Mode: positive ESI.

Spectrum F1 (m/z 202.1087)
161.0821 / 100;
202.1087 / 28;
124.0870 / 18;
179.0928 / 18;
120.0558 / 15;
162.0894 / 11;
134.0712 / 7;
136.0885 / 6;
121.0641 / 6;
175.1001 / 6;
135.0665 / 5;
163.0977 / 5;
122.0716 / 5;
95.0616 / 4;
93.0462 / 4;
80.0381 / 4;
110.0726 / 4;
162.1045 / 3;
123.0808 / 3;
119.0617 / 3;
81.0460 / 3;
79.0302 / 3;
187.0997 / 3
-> Composition C10H12N5+; not identified further. RT = 6.5 min

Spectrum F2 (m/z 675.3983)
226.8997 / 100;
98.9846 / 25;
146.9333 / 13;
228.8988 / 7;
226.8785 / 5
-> No confident match or formula. RT = 6.5 min

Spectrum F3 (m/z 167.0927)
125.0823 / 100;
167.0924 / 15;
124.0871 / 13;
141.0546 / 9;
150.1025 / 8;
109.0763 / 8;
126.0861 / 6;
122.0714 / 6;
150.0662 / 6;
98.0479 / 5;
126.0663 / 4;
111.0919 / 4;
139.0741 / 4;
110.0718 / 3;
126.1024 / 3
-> Composition C7H11N4O+; not identified further. Likely class: Organonitrogen compounds. RT = 6.5 min

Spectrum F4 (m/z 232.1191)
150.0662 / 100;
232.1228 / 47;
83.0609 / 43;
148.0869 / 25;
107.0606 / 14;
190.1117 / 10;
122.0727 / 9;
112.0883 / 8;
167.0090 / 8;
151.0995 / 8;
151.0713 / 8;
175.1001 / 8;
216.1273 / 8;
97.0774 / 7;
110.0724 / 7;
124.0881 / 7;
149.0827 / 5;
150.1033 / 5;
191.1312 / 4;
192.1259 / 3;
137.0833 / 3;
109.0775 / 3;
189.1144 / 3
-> Composition C11H14N5O+; not identified further. Another ion of the same compound would help confirm this. RT = 6.6 min

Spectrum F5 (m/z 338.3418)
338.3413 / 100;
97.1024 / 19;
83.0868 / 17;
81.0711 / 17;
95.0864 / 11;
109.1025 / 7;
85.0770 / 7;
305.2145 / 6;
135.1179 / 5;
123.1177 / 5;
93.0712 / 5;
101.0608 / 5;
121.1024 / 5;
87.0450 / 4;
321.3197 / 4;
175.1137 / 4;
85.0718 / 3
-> Composition C22H44NO+; not identified further. Likely class: Fatty Acyls. RT = 6.6 min

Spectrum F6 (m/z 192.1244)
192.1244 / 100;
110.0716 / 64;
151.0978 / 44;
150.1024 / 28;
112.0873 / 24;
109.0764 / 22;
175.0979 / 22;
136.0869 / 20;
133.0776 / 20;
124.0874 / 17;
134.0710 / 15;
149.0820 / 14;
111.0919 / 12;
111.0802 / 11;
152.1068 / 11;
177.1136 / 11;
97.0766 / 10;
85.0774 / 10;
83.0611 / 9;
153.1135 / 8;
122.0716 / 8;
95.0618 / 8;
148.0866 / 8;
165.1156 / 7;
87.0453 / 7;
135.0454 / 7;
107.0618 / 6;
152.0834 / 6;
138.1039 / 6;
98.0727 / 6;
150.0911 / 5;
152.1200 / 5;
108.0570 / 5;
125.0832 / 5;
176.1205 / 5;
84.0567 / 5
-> Composition C9H14N5+; not identified further. RT = 6.6 min

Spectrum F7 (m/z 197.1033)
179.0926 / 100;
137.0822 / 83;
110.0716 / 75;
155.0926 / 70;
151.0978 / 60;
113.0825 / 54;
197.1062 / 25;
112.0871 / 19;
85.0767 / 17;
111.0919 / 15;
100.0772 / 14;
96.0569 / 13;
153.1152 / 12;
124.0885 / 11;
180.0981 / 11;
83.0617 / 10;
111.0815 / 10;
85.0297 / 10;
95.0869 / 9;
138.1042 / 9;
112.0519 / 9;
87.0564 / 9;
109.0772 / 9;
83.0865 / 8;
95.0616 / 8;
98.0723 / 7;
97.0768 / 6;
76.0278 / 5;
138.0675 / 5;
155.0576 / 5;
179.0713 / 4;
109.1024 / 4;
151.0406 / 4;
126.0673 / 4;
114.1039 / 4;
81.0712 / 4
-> Likely formula C8H12N4O2 ([M+H]+, ion C8H13N4O2+). RT = 6.6 min

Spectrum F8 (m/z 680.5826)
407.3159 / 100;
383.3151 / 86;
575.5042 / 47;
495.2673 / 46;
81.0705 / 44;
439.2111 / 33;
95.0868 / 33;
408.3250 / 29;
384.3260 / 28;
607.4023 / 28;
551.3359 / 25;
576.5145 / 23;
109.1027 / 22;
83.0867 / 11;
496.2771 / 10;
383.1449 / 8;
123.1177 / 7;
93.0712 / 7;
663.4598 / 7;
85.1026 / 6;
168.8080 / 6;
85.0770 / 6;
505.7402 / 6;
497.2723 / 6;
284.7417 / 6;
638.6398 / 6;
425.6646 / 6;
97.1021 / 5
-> Composition C41H78NO6+; not identified further. Likely class: Glycerolipids. RT = 6.6 min

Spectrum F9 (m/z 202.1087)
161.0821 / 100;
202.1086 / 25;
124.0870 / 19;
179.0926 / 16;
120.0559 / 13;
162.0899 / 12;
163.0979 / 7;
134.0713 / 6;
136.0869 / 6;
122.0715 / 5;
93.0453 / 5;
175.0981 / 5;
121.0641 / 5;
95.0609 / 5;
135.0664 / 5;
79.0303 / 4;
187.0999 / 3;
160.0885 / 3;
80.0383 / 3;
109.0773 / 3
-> Composition C10H12N5+; not identified further. RT = 6.6 min

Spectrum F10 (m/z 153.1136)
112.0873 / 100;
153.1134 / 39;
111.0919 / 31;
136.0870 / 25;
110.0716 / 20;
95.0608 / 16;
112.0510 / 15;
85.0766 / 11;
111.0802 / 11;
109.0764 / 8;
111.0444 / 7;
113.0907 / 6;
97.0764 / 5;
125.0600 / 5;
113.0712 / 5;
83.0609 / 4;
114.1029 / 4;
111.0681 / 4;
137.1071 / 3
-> Composition C7H13N4+; not identified further. RT = 6.6 min

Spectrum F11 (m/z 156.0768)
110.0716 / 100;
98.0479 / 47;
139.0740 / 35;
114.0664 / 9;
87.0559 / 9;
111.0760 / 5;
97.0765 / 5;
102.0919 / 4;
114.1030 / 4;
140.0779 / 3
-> Likely formula C6H9N3O2 ([M+H]+, ion C6H10N3O2+). RT = 6.6 min

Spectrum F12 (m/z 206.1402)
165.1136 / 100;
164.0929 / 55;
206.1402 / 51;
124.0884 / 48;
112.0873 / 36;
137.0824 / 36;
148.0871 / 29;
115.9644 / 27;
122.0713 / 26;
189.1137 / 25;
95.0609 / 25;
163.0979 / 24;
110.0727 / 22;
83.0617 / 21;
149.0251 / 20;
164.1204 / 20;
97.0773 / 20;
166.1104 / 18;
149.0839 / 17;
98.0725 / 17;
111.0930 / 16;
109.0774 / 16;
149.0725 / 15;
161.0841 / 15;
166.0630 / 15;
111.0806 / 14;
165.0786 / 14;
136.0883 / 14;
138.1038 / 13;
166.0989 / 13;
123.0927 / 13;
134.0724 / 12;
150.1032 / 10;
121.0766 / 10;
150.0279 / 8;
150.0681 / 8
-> Composition C10H16N5+; not identified further. RT = 6.6 min

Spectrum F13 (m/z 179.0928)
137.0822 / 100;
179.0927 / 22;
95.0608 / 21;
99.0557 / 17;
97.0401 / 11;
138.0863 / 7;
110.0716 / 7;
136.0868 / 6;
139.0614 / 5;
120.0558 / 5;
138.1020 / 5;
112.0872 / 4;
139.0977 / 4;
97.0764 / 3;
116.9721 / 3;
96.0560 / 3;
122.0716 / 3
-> Composition C8H11N4O+; not identified further. RT = 6.6 min

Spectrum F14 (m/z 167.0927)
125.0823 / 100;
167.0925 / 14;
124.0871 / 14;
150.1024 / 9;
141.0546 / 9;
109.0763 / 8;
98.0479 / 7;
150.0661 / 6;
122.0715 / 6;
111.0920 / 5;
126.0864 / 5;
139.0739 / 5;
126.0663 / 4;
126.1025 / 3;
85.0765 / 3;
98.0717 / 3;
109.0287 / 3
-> Composition C7H11N4O+; not identified further. Likely class: Organonitrogen compounds. RT = 6.7 min

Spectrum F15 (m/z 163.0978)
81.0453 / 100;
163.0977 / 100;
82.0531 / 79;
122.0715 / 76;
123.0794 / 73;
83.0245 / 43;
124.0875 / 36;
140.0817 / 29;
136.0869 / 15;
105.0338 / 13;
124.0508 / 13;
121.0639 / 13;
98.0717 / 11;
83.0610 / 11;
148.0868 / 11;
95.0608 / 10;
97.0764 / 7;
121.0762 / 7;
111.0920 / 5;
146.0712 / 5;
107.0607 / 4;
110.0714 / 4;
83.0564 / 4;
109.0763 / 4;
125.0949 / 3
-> Composition C8H11N4+; not identified further. RT = 6.7 min

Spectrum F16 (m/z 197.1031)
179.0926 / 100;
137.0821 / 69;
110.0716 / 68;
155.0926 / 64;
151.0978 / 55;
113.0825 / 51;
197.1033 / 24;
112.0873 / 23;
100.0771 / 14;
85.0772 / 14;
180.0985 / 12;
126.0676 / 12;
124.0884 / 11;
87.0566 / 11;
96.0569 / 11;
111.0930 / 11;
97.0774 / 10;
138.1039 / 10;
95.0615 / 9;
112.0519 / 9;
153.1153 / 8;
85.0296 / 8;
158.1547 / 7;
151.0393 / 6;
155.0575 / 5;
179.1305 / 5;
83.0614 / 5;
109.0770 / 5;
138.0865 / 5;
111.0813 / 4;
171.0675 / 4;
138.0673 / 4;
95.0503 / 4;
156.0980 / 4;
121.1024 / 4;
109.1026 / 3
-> Likely formula C8H12N4O2 ([M+H]+, ion C8H13N4O2+). RT = 6.7 min

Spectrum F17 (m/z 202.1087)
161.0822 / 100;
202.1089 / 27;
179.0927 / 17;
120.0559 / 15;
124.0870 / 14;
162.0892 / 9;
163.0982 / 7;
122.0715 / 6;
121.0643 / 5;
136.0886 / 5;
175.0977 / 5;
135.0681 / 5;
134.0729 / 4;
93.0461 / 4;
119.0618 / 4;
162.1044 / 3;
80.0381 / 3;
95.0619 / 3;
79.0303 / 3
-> Composition C10H12N5+; not identified further. Another ion of the same compound would help confirm this. RT = 6.7 min

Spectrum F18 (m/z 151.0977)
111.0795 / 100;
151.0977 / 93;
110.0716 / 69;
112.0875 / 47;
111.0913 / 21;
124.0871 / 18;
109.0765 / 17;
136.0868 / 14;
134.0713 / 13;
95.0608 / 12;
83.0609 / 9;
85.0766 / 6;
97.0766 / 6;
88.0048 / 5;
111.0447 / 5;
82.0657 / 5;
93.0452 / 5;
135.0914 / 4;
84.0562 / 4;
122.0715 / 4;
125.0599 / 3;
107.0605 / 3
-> Composition C7H11N4+; not identified further. RT = 6.7 min

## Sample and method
Mass spectrometer: Orbitrap (Q-Exactive)
Study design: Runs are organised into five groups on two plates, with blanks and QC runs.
Run type: blank
